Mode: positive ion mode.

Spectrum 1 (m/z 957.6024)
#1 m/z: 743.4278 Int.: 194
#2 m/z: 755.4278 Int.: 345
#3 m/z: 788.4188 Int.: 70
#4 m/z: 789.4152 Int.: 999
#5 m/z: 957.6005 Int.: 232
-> Unassigned. Observed at 674 s.

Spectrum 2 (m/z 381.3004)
#1 m/z: 55.0545 Int.: 323 <C4H7+>
#2 m/z: 57.0701 Int.: 321 <C4H9+>
#3 m/z: 67.0543 Int.: 378 <C5H7+>
#4 m/z: 69.0699 Int.: 788 <C5H9+>
#5 m/z: 81.0700 Int.: 594 <C6H9+>
#6 m/z: 83.0856 Int.: 721 <C6H11+>
#7 m/z: 95.0858 Int.: 999 <C7H11+>
#8 m/z: 97.1015 Int.: 519 <C7H13+>
#9 m/z: 107.0857 Int.: 297 <C8H11+>
#10 m/z: 109.1015 Int.: 849 <C8H13+>
#11 m/z: 121.1013 Int.: 470
#12 m/z: 123.0806 Int.: 404
#13 m/z: 123.1169 Int.: 450 <C9H15+>
#14 m/z: 135.1169 Int.: 302 <C10H15+>
-> Composition C23H41O4+; not identified further. Likely class: Glycerolipids. Possibly formed in the source. (p = 1.00). Observed at 633 s.

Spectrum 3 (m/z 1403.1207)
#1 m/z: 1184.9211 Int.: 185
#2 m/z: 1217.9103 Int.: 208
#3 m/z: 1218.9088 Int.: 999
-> No annotation. Observed at 678 s.

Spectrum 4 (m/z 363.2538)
#1 m/z: 57.0701 Int.: 248 <C4H9+>
#2 m/z: 69.0699 Int.: 294 <C5H9+>
#3 m/z: 81.0701 Int.: 280 <C6H9+>
#4 m/z: 83.0857 Int.: 241 <C6H11+>
#5 m/z: 95.0858 Int.: 363 <C7H11+>
#6 m/z: 97.0651 Int.: 269 <C6H9O+>
#7 m/z: 109.1014 Int.: 373 <C8H13+>
#8 m/z: 135.1167 Int.: 282 <C10H15+>
#9 m/z: 191.1065 Int.: 363 <C12H15O2+>
#10 m/z: 251.0471 Int.: 581
#11 m/z: 261.1851 Int.: 621 <C17H25O2+>
#12 m/z: 289.2163 Int.: 813 <C19H29O2+ (loss of C3H6O2)>
#13 m/z: 345.2426 Int.: 999 <C22H33O3+ (loss of H2O)>
#14 m/z: 363.2569 Int.: 269 <C22H35O4+ precursor>
-> Composition C22H35O4+; not identified further. (p = 0.99). Observed at 625 s.

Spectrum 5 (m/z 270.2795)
#1 m/z: 57.0701 Int.: 163 <C4H9+>
#2 m/z: 71.0856 Int.: 198 <C5H11+>
#3 m/z: 95.0858 Int.: 12 <C7H11+>
#4 m/z: 109.1015 Int.: 11 <C8H13+>
#5 m/z: 158.1540 Int.: 274 <C9H20NO+>
#6 m/z: 158.1900 Int.: 29 <C10H24N+>
#7 m/z: 270.2793 Int.: 999 <C17H36NO+ precursor>
-> C17H36NO+; most likely C17H35NO as [M+H]+. No structure assigned. (p = 0.96). Observed at 651 s.
Candidates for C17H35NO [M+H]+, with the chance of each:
- N,N-bis(2-ethylhexyl)formamide, CCCCC(CC)CN(C=O)CC(CC)CCCC: 0.28
- N,N-dioctylformamide, CCCCCCCCN(C=O)CCCCCCCC: 0.06
- N-octylnonanamide, CCCCCCCCNC(=O)CCCCCCCC: 0.04
- other: 0.62

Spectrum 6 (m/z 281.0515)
#1 m/z: 69.0699 Int.: 302 <C5H9+>
#2 m/z: 81.0700 Int.: 309 <C6H9+>
#3 m/z: 83.0857 Int.: 287
#4 m/z: 95.0858 Int.: 546
#5 m/z: 107.0856 Int.: 324
#6 m/z: 109.0650 Int.: 374
#7 m/z: 109.1015 Int.: 507
#8 m/z: 111.0809 Int.: 267
#9 m/z: 113.0600 Int.: 302 <C6H9O2+>
#10 m/z: 121.1012 Int.: 490
#11 m/z: 123.0806 Int.: 999
#12 m/z: 123.1170 Int.: 364
#13 m/z: 133.1012 Int.: 286
#14 m/z: 137.0959 Int.: 324
-> Composition C9H13O10+; not identified further. Possibly formed in the source. (p = 0.94). Observed at 623 s.

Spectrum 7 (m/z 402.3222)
#1 m/z: 69.0699 Int.: 360 <C5H9+>
#2 m/z: 83.0857 Int.: 327 <C6H11+>
#3 m/z: 95.0858 Int.: 530 <C7H11+>
#4 m/z: 97.0652 Int.: 489 <C6H9O+>
#5 m/z: 99.0444 Int.: 436 <C5H7O2+>
#6 m/z: 101.0601 Int.: 332 <C5H9O2+>
#7 m/z: 109.1014 Int.: 590 <C8H13+>
#8 m/z: 113.0599 Int.: 372 <C6H9O2+>
#9 m/z: 123.0806 Int.: 495
#10 m/z: 123.1169 Int.: 351 <C9H15+>
#11 m/z: 127.1118 Int.: 999 <C8H15O+>
#12 m/z: 169.0860 Int.: 332 <C9H13O3+>
#13 m/z: 321.2430 Int.: 631 <C20H33O3+ (loss of C2H11NO2)>
#14 m/z: 339.2533 Int.: 567 <C20H35O4+ (loss of C2H9NO)>
-> Composition C22H44NO5+; not identified further. (p = 0.98). Observed at 640 s.

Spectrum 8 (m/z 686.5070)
#1 m/z: 69.0699 Int.: 47 <C5H9+>
#2 m/z: 89.0599 Int.: 173 <C4H9O2+>
#3 m/z: 95.0857 Int.: 79 <C7H11+>
#4 m/z: 97.0652 Int.: 41 <C6H9O+>
#5 m/z: 99.0444 Int.: 50 <C5H7O2+>
#6 m/z: 109.1013 Int.: 69 <C8H13+>
#7 m/z: 121.1015 Int.: 45
#8 m/z: 123.0807 Int.: 67
#9 m/z: 123.1170 Int.: 54 <C9H15+>
#10 m/z: 133.0860 Int.: 103 <C6H13O3+>
#11 m/z: 255.2320 Int.: 999 <C16H31O2+>
-> C34H72NO12+; most likely C34H68O12 as [M+NH4]+. No structure assigned. Likely class: Fatty Acyls. (p = 0.97). Observed at 625 s.
Candidates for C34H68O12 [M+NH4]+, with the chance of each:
- CCCCCCCCCCCCCC(=O)OCCOCCOCCOCCOCCOCCOCCOCCOCCOCCO: 0.45
- other: 0.55

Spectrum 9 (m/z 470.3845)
#1 m/z: 57.0701 Int.: 320 <C4H9+>
#2 m/z: 69.0699 Int.: 407 <C5H9+>
#3 m/z: 81.0701 Int.: 377 <C6H9+>
#4 m/z: 83.0857 Int.: 314 <C6H11+>
#5 m/z: 95.0858 Int.: 615 <C7H11+>
#6 m/z: 97.0651 Int.: 305 <C6H9O+>
#7 m/z: 107.0858 Int.: 278 <C8H11+>
#8 m/z: 109.1015 Int.: 999 <C8H13+>
#9 m/z: 121.1013 Int.: 375
#10 m/z: 123.0805 Int.: 382
#11 m/z: 123.1170 Int.: 511 <C9H15+>
#12 m/z: 137.0960 Int.: 261 <C9H13O+>
#13 m/z: 172.1331 Int.: 494 <C9H18NO2+>
#14 m/z: 173.1173 Int.: 410 <C9H17O3+>
-> Best ion formula, uncertain: C27H52NO5+. (p = 0.83). Observed at 626 s.

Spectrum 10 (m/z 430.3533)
#1 m/z: 69.0699 Int.: 513 <C5H9+>
#2 m/z: 81.0700 Int.: 619 <C6H9+>
#3 m/z: 83.0857 Int.: 448 <C6H11+>
#4 m/z: 95.0858 Int.: 933 <C7H11+>
#5 m/z: 97.0651 Int.: 561 <C6H9O+>
#6 m/z: 97.1016 Int.: 358 <C7H13+>
#7 m/z: 107.0859 Int.: 376 <C8H11+>
#8 m/z: 109.1014 Int.: 999 <C8H13+>
#9 m/z: 121.1012 Int.: 443
#10 m/z: 123.0805 Int.: 464
#11 m/z: 123.1170 Int.: 597 <C9H15+>
#12 m/z: 331.2630 Int.: 551 <C22H35O2+ (loss of C2H13NO3)>
#13 m/z: 349.2741 Int.: 929 <C22H37O3+ (loss of C2H11NO2)>
#14 m/z: 381.2998 Int.: 555 <C23H41O4+ (loss of CH7NO)>
-> C24H48NO5+; most likely C24H44O5 as [M+NH4]+. No structure assigned. (p = 0.94). Observed at 650 s.

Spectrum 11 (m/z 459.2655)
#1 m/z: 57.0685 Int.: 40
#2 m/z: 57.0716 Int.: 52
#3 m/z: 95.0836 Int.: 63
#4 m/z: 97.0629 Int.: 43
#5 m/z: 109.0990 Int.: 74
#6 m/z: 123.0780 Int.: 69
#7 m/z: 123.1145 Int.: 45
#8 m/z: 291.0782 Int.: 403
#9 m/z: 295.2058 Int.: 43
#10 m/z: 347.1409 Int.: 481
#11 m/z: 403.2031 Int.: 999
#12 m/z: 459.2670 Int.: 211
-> Unknown. Observed at 665 s.

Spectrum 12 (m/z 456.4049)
#1 m/z: 57.0702 Int.: 123 <C4H9+>
#2 m/z: 69.0699 Int.: 294 <C5H9+>
#3 m/z: 81.0700 Int.: 196 <C6H9+>
#4 m/z: 83.0856 Int.: 263 <C6H11+>
#5 m/z: 95.0858 Int.: 463 <C7H11+>
#6 m/z: 97.1015 Int.: 199 <C7H13+>
#7 m/z: 109.1014 Int.: 999 <C8H13+>
#8 m/z: 111.1170 Int.: 157 <C8H15+>
#9 m/z: 121.1013 Int.: 118
#10 m/z: 123.0805 Int.: 139
#11 m/z: 123.1169 Int.: 432 <C9H15+>
#12 m/z: 137.1324 Int.: 257 <C10H17+>
#13 m/z: 151.1481 Int.: 424 <C11H19+>
#14 m/z: 421.3695 Int.: 184 <C27H49O3+ (loss of H2O + NH3)>
-> Composition C27H54NO4+; not identified further. (p = 0.99). Observed at 653 s.

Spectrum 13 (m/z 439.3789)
#1 m/z: 57.0701 Int.: 191 <C4H9+>
#2 m/z: 69.0699 Int.: 346 <C5H9+>
#3 m/z: 81.0700 Int.: 219 <C6H9+>
#4 m/z: 83.0856 Int.: 284 <C6H11+>
#5 m/z: 95.0858 Int.: 490 <C7H11+>
#6 m/z: 97.1016 Int.: 225 <C7H13+>
#7 m/z: 107.0858 Int.: 139 <C8H11+>
#8 m/z: 109.1014 Int.: 999 <C8H13+>
#9 m/z: 111.1171 Int.: 170 <C8H15+>
#10 m/z: 121.1013 Int.: 182
#11 m/z: 123.0806 Int.: 180
#12 m/z: 123.1170 Int.: 375 <C9H15+>
#13 m/z: 137.1324 Int.: 220 <C10H17+>
#14 m/z: 151.1482 Int.: 345 <C11H19+>
-> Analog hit: MG 24:1 | [M+H]+ | delta -2.0157 | -H2. Ion C27H51O4+, neutral C27H50O4. The link is tentative. Observed at 654 s.

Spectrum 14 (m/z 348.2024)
#1 m/z: 95.0858 Int.: 137 <C7H11+>
#2 m/z: 97.0651 Int.: 418 <C6H9O+>
#3 m/z: 99.0444 Int.: 310 <C5H7O2+>
#4 m/z: 101.0601 Int.: 284 <C5H9O2+>
#5 m/z: 109.0650 Int.: 365 <C7H9O+>
#6 m/z: 111.0444 Int.: 113 <C6H7O2+>
#7 m/z: 111.0807 Int.: 132 <C7H11O+>
#8 m/z: 113.0600 Int.: 287 <C6H9O2+>
#9 m/z: 115.0757 Int.: 157 <C6H11O2+>
#10 m/z: 121.1013 Int.: 107
#11 m/z: 123.0805 Int.: 268
#12 m/z: 125.0599 Int.: 102 <C7H9O2+>
#13 m/z: 169.0859 Int.: 999 <C9H13O3+>
#14 m/z: 313.1655 Int.: 94 <C16H25O6+ (loss of H2O + NH3)>
-> C16H30NO7+; most likely C16H26O7 as [M+NH4]+. No structure assigned. (p = 0.96). Observed at 641 s.

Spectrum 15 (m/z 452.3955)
#1 m/z: 57.0701 Int.: 304 <C4H9+>
#2 m/z: 69.0699 Int.: 143 <C5H9+>
#3 m/z: 71.0856 Int.: 317 <C5H11+>
#4 m/z: 83.0856 Int.: 103 <C6H11+>
#5 m/z: 85.1013 Int.: 174 <C6H13+>
#6 m/z: 89.0599 Int.: 999
#7 m/z: 95.0859 Int.: 119 <C7H11+>
#8 m/z: 97.0651 Int.: 211 <C6H9O+>
#9 m/z: 99.0443 Int.: 204 <C5H7O2+>
#10 m/z: 123.0804 Int.: 122
#11 m/z: 133.0859 Int.: 493
#12 m/z: 177.1125 Int.: 105
#13 m/z: 239.1490 Int.: 256 <C10H23O6+>
#14 m/z: 435.3674 Int.: 286 <C24H51O6+ (loss of NH3)>
-> C24H54NO6+; most likely C24H50O6 as [M+NH4]+. No structure assigned. Likely class: Organooxygen compounds. (p = 0.92). Observed at 656 s.
Candidates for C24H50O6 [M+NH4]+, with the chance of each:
- CCCCCCCCCCCCCCOCCOCCOCCOCCOCCO: 0.54
- other: 0.46

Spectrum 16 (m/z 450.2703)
#1 m/z: 55.0545 Int.: 224 <C4H7+>
#2 m/z: 69.0699 Int.: 321 <C5H9+>
#3 m/z: 81.0700 Int.: 244 <C6H9+>
#4 m/z: 95.0858 Int.: 458 <C7H11+>
#5 m/z: 97.0651 Int.: 999 <C6H9O+>
#6 m/z: 99.0444 Int.: 720 <C5H7O2+>
#7 m/z: 101.0600 Int.: 433 <C5H9O2+>
#8 m/z: 109.0650 Int.: 239 <C7H9O+>
#9 m/z: 109.1015 Int.: 306 <C8H13+>
#10 m/z: 111.0808 Int.: 292 <C7H11O+>
#11 m/z: 113.0599 Int.: 510 <C6H9O2+>
#12 m/z: 115.0754 Int.: 350 <C6H11O2+>
#13 m/z: 121.1014 Int.: 205
#14 m/z: 123.0806 Int.: 524
-> C21H40NO9+; most likely C21H36O9 as [M+NH4]+. No structure assigned. (p = 0.97). Observed at 634 s.

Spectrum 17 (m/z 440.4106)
#1 m/z: 69.0699 Int.: 410 <C5H9+>
#2 m/z: 81.0700 Int.: 198 <C6H9+>
#3 m/z: 83.0856 Int.: 322 <C6H11+>
#4 m/z: 95.0858 Int.: 497 <C7H11+>
#5 m/z: 97.1015 Int.: 321 <C7H13+>
#6 m/z: 109.1014 Int.: 999 <C8H13+>
#7 m/z: 111.1171 Int.: 293 <C8H15+>
#8 m/z: 123.1169 Int.: 474 <C9H15+>
#9 m/z: 137.0961 Int.: 180 <C9H13O+>
#10 m/z: 137.1324 Int.: 274 <C10H17+>
#11 m/z: 151.1482 Int.: 404 <C11H19+>
#12 m/z: 387.3626 Int.: 192 <C27H47O+ (loss of 2 H2O + NH3)>
#13 m/z: 405.3733 Int.: 950 <C27H49O2+ (loss of H2O + NH3)>
#14 m/z: 423.3836 Int.: 480 <C27H51O3+ (loss of NH3)>
-> Composition C27H54NO3+; not identified further. (p = 0.98). Observed at 674 s.

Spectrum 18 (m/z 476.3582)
#1 m/z: 57.0337 Int.: 142 <C3H5O+>
#2 m/z: 69.0699 Int.: 74 <C5H9+>
#3 m/z: 81.0700 Int.: 70 <C6H9+>
#4 m/z: 83.0856 Int.: 82 <C6H11+>
#5 m/z: 95.0858 Int.: 101 <C7H11+>
#6 m/z: 97.1015 Int.: 69 <C7H13+>
#7 m/z: 109.1015 Int.: 60 <C8H13+>
#8 m/z: 117.0548 Int.: 999 <C5H9O3+>
#9 m/z: 121.1013 Int.: 49
#10 m/z: 135.1167 Int.: 42 <C10H15+>
#11 m/z: 159.0653 Int.: 58 <C7H11O4+>
#12 m/z: 265.2526 Int.: 80 <C18H33O+>
#13 m/z: 339.2896 Int.: 345 <C21H39O3+>
#14 m/z: 381.2999 Int.: 638 <C23H41O4+ (loss of C2H9NO3)>
-> C25H50NO7+; most likely C25H46O7 as [M+NH4]+. No structure assigned. (p = 0.97). Observed at 645 s.
Candidates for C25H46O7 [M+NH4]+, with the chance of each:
- CCCCCCCCCCCCCCCC(CC(=O)OC(CO)COC(C)=O)OC(C)=O: 0.09
- other: 0.91

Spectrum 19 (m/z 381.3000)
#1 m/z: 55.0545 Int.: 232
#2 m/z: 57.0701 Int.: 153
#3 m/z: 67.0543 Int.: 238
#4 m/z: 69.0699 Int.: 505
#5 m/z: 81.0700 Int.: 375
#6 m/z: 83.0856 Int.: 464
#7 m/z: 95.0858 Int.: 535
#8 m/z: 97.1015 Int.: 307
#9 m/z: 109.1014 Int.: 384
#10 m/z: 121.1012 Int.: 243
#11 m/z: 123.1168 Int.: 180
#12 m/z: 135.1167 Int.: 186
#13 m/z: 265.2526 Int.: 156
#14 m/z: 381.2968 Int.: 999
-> Unassigned. Observed at 668 s.

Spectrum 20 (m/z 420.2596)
#1 m/z: 69.0699 Int.: 289 <C5H9+>
#2 m/z: 81.0700 Int.: 282 <C6H9+>
#3 m/z: 95.0858 Int.: 455 <C7H11+>
#4 m/z: 97.0651 Int.: 999 <C6H9O+>
#5 m/z: 99.0443 Int.: 881 <C5H7O2+>
#6 m/z: 101.0601 Int.: 485 <C5H9O2+>
#7 m/z: 109.0652 Int.: 314 <C7H9O+>
#8 m/z: 111.0443 Int.: 304 <C6H7O2+>
#9 m/z: 111.0808 Int.: 404 <C7H11O+>
#10 m/z: 113.0599 Int.: 519 <C6H9O2+>
#11 m/z: 115.0755 Int.: 407 <C6H11O2+>
#12 m/z: 123.0805 Int.: 692
#13 m/z: 215.1274 Int.: 413 <C11H19O4+>
#14 m/z: 229.1436 Int.: 498 <C12H21O4+>
-> C20H38NO8+; most likely C20H34O8 as [M+NH4]+. No structure assigned. (p = 0.91). Observed at 639 s.

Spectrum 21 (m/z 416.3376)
#1 m/z: 69.0699 Int.: 512 <C5H9+>
#2 m/z: 81.0700 Int.: 596 <C6H9+>
#3 m/z: 83.0856 Int.: 591 <C6H11+>
#4 m/z: 95.0858 Int.: 989 <C7H11+>
#5 m/z: 97.0650 Int.: 527 <C6H9O+>
#6 m/z: 99.0444 Int.: 419 <C5H7O2+>
#7 m/z: 107.0859 Int.: 413 <C8H11+>
#8 m/z: 109.1014 Int.: 999 <C8H13+>
#9 m/z: 111.0807 Int.: 381 <C7H11O+>
#10 m/z: 113.0599 Int.: 377 <C6H9O2+>
#11 m/z: 121.1013 Int.: 470
#12 m/z: 123.0806 Int.: 553
#13 m/z: 123.1169 Int.: 620 <C9H15+>
#14 m/z: 335.2584 Int.: 420 <C21H35O3+ (loss of C2H11NO2)>
-> Composition C23H46NO5+; not identified further. (p = 0.98). Observed at 635 s.

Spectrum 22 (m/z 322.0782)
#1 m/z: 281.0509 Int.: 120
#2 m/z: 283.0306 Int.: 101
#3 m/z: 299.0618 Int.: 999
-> No confident match or formula. Observed at 621 s.

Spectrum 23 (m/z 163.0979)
#1 m/z: 54.0341 Int.: 717 <C3H4N+>
#2 m/z: 81.0448 Int.: 999 <C4H5N2+ (loss of C4H6N2)>
#3 m/z: 82.0526 Int.: 853
#4 m/z: 95.0606 Int.: 51 <C5H7N2+ (loss of C3H4N2)>
#5 m/z: 98.0715 Int.: 41 <C4H8N3+ (loss of C4H3N)>
#6 m/z: 121.1012 Int.: 42
#7 m/z: 122.0714 Int.: 669 <C6H8N3+ (loss of C2H3N)>
#8 m/z: 122.0962 Int.: 78
#9 m/z: 123.0791 Int.: 838
#10 m/z: 136.0867 Int.: 74 <C7H10N3+ (loss of HCN)>
#11 m/z: 140.0816 Int.: 324
#12 m/z: 163.0979 Int.: 794 <C8H11N4+ precursor>
-> Composition C8H11N4+; not identified further. (p = 1.00). Observed at 655 s.

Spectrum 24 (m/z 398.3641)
#1 m/z: 69.0699 Int.: 384 <C5H9+>
#2 m/z: 81.0700 Int.: 198 <C6H9+>
#3 m/z: 83.0856 Int.: 294 <C6H11+>
#4 m/z: 95.0858 Int.: 455 <C7H11+>
#5 m/z: 97.1015 Int.: 277 <C7H13+>
#6 m/z: 109.1014 Int.: 960 <C8H13+>
#7 m/z: 111.1171 Int.: 232 <C8H15+>
#8 m/z: 123.1169 Int.: 467 <C9H15+>
#9 m/z: 137.1323 Int.: 211 <C10H17+>
#10 m/z: 151.1481 Int.: 387 <C11H19+>
#11 m/z: 345.3153 Int.: 209 <C24H41O+ (loss of 2 H2O + NH3)>
#12 m/z: 363.3260 Int.: 999 <C24H43O2+ (loss of H2O + NH3)>
#13 m/z: 380.3163 Int.: 235
#14 m/z: 381.3366 Int.: 511 <C24H45O3+ (loss of NH3)>
-> C24H48NO3+; most likely C24H44O3 as [M+NH4]+. No structure assigned. (p = 0.98). Observed at 645 s.

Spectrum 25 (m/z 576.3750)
#1 m/z: 81.0700 Int.: 171 <C6H9+>
#2 m/z: 83.0857 Int.: 111 <C6H11+>
#3 m/z: 95.0858 Int.: 231 <C7H11+>
#4 m/z: 97.0651 Int.: 155 <C6H9O+>
#5 m/z: 99.0443 Int.: 112 <C5H7O2+>
#6 m/z: 109.1015 Int.: 160 <C8H13+>
#7 m/z: 123.0806 Int.: 118
#8 m/z: 123.1168 Int.: 96 <C9H15+>
#9 m/z: 159.0652 Int.: 999 <C7H11O4+>
#10 m/z: 245.2262 Int.: 110 <C18H29+>
#11 m/z: 263.2370 Int.: 161 <C18H31O+>
#12 m/z: 379.2841 Int.: 258 <C23H39O4+>
#13 m/z: 397.2944 Int.: 295 <C23H41O5+>
#14 m/z: 499.3256 Int.: 233 <C27H47O8+ (loss of C2H7NO2)>
-> C29H54NO10+; most likely C29H50O10 as [M+NH4]+. No structure assigned. (p = 0.96). Observed at 636 s.
Candidates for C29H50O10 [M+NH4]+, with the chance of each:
- 2,3-diacetyloxypropyl 9,10-diacetyloxyoctadecanoate, CCCCCCCCC(OC(C)=O)C(CCCCCCCC(=O)OCC(COC(C)=O)OC(C)=O)OC(C)=O: 0.11
- 1,3-diacetyloxypropan-2-yl 9,10-diacetyloxyoctadecanoate, CCCCCCCCC(OC(C)=O)C(CCCCCCCC(=O)OC(COC(C)=O)COC(C)=O)OC(C)=O: 0.03
- other: 0.86

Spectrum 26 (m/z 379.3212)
#1 m/z: 69.0699 Int.: 367 <C5H9+>
#2 m/z: 81.0700 Int.: 190 <C6H9+>
#3 m/z: 83.0857 Int.: 275 <C6H11+>
#4 m/z: 95.0858 Int.: 375 <C7H11+>
#5 m/z: 97.1016 Int.: 195 <C7H13+>
#6 m/z: 109.1015 Int.: 641 <C8H13+>
#7 m/z: 121.1013 Int.: 257
#8 m/z: 123.0805 Int.: 198
#9 m/z: 123.1169 Int.: 356 <C9H15+>
#10 m/z: 135.1167 Int.: 193 <C10H15+>
#11 m/z: 149.1326 Int.: 176 <C11H17+>
#12 m/z: 151.1482 Int.: 164
#13 m/z: 361.3105 Int.: 267 <C24H41O2+ (loss of H2O)>
#14 m/z: 379.3209 Int.: 999 <C24H43O3+ precursor>
-> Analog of tCFA15 (CC1=C(CCCCCCCCCCCCCCCO)C(C)(C)CCC1=O); mass difference +13.9793, +O -H2. Likely C24H42O3, observed as [M+H]+. Treat the relationship as a lead only. Observed at 637 s.

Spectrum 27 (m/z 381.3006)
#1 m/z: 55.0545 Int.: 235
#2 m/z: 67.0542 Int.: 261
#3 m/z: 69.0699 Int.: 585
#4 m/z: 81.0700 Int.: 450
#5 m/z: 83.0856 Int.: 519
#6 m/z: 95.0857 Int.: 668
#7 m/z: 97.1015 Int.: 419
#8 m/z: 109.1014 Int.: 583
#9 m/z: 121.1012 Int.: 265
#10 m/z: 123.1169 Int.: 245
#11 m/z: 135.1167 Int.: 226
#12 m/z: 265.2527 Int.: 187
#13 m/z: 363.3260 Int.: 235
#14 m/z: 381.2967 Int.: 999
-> No confident match or formula. Observed at 643 s.

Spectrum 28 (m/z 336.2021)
#1 m/z: 55.0544 Int.: 137 <C4H7+>
#2 m/z: 59.0493 Int.: 163 <C3H7O+>
#3 m/z: 95.0857 Int.: 265 <C7H11+>
#4 m/z: 97.0651 Int.: 999 <C6H9O+>
#5 m/z: 99.0443 Int.: 457 <C5H7O2+>
#6 m/z: 101.0600 Int.: 985 <C5H9O2+>
#7 m/z: 109.0650 Int.: 394 <C7H9O+>
#8 m/z: 111.0441 Int.: 227 <C6H7O2+>
#9 m/z: 115.0755 Int.: 995 <C6H11O2+>
#10 m/z: 123.0805 Int.: 842
#11 m/z: 125.0597 Int.: 313 <C7H9O2+>
#12 m/z: 145.0494 Int.: 126 <C6H9O4+>
#13 m/z: 157.0861 Int.: 195 <C8H13O3+>
#14 m/z: 169.0859 Int.: 486 <C9H13O3+>
-> C15H30NO7+; most likely C15H26O7 as [M+NH4]+. No structure assigned. (p = 0.89). Observed at 669 s.

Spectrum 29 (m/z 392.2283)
#1 m/z: 69.0699 Int.: 213 <C5H9+>
#2 m/z: 95.0858 Int.: 314 <C7H11+>
#3 m/z: 97.0651 Int.: 999 <C6H9O+>
#4 m/z: 99.0443 Int.: 639 <C5H7O2+>
#5 m/z: 101.0601 Int.: 423 <C5H9O2+>
#6 m/z: 109.0651 Int.: 288 <C7H9O+>
#7 m/z: 109.1014 Int.: 195 <C8H13+>
#8 m/z: 111.0806 Int.: 241 <C7H11O+>
#9 m/z: 113.0599 Int.: 563 <C6H9O2+>
#10 m/z: 115.0755 Int.: 416 <C6H11O2+>
#11 m/z: 123.0806 Int.: 416
#12 m/z: 157.0860 Int.: 182 <C8H13O3+>
#13 m/z: 169.0859 Int.: 197 <C9H13O3+>
#14 m/z: 241.2162 Int.: 204 <C15H29O2+>
-> C18H34NO8+; most likely C18H30O8 as [M+NH4]+. No structure assigned. (p = 0.96). Observed at 641 s.
Candidates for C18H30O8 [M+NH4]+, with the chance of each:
- CC(OCC1CO1)C(OCC1CO1)C(OCC1CO1)C(C)OCC1CO1: 0.06
- C(OCC(COCC1CO1)C(COCC1CO1)COCC1CO1)C1CO1: 0.04
- other: 0.90

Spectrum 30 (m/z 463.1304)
#1 m/z: 73.0469 Int.: 159
#2 m/z: 91.0576 Int.: 154 <C4H11S+>
#3 m/z: 149.0449 Int.: 80
#4 m/z: 167.0553 Int.: 186
#5 m/z: 223.0638 Int.: 751
#6 m/z: 225.0430 Int.: 589
#7 m/z: 227.0223 Int.: 53
#8 m/z: 281.0508 Int.: 132
#9 m/z: 283.0304 Int.: 62
#10 m/z: 285.0098 Int.: 150
#11 m/z: 297.0828 Int.: 107
#12 m/z: 299.0618 Int.: 999
#13 m/z: 355.0700 Int.: 210
#14 m/z: 359.0285 Int.: 43
-> [M+H-2H2O]+ of C23H25F3N2O5S; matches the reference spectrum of CC1CN(c2ccc(OC(F)(F)F)cc2)CC(C)N1S(=O)(=O)c1cccc2c1CC(C(=O)O)C2. Observed at 620 s.

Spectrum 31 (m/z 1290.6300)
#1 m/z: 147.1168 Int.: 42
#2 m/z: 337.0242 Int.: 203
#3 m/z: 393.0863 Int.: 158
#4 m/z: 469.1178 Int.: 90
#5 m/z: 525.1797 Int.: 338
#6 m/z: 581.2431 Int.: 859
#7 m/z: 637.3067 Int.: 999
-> Unknown. Observed at 638 s.

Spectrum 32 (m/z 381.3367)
#1 m/z: 69.0699 Int.: 551 <C5H9+>
#2 m/z: 81.0700 Int.: 330 <C6H9+>
#3 m/z: 83.0856 Int.: 428 <C6H11+>
#4 m/z: 95.0858 Int.: 610 <C7H11+>
#5 m/z: 97.1015 Int.: 371 <C7H13+>
#6 m/z: 109.1015 Int.: 999 <C8H13+>
#7 m/z: 111.0808 Int.: 242 <C7H11O+>
#8 m/z: 111.1171 Int.: 275 <C8H15+>
#9 m/z: 121.1013 Int.: 324
#10 m/z: 123.0806 Int.: 269
#11 m/z: 123.1170 Int.: 535 <C9H15+>
#12 m/z: 151.1481 Int.: 386 <C11H19+>
#13 m/z: 363.3262 Int.: 705 <C24H43O2+ (loss of H2O)>
#14 m/z: 381.3342 Int.: 737 <C24H45O3+ precursor>
-> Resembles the [M+H]+ spectrum of FA 22:1 (m/z 339.3258); the precursor differs by +C2H2O. Formula C24H44O3, [M+H]+. The scaffold is a hypothesis. Observed at 649 s.

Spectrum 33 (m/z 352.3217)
#1 m/z: 57.0701 Int.: 210 <C4H9+>
#2 m/z: 67.0543 Int.: 400 <C5H7+>
#3 m/z: 69.0699 Int.: 253 <C5H9+>
#4 m/z: 81.0700 Int.: 765 <C6H9+>
#5 m/z: 83.0857 Int.: 249 <C6H11+>
#6 m/z: 95.0858 Int.: 888 <C7H11+>
#7 m/z: 97.0651 Int.: 148 <C6H9O+>
#8 m/z: 97.1016 Int.: 185 <C7H13+>
#9 m/z: 109.1015 Int.: 580 <C8H13+>
#10 m/z: 121.1013 Int.: 143
#11 m/z: 123.1170 Int.: 366 <C9H15+>
#12 m/z: 137.1323 Int.: 184 <C10H17+>
#13 m/z: 335.2947 Int.: 999 <C22H39O2+ (loss of NH3)>
#14 m/z: 352.3222 Int.: 281 <C22H42NO2+ precursor>
-> Composition C22H42NO2+; not identified further. (p = 1.00). Observed at 625 s.

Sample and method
Source given for the study: environmental samples
MS platform: Q Exactive
This injection: material: surface seawater dissolved organic matter; method: positive mode, MS2 DDA, Q Exactive; extract: solid phase extraction (PPL); setting: pier surface seawater
Title: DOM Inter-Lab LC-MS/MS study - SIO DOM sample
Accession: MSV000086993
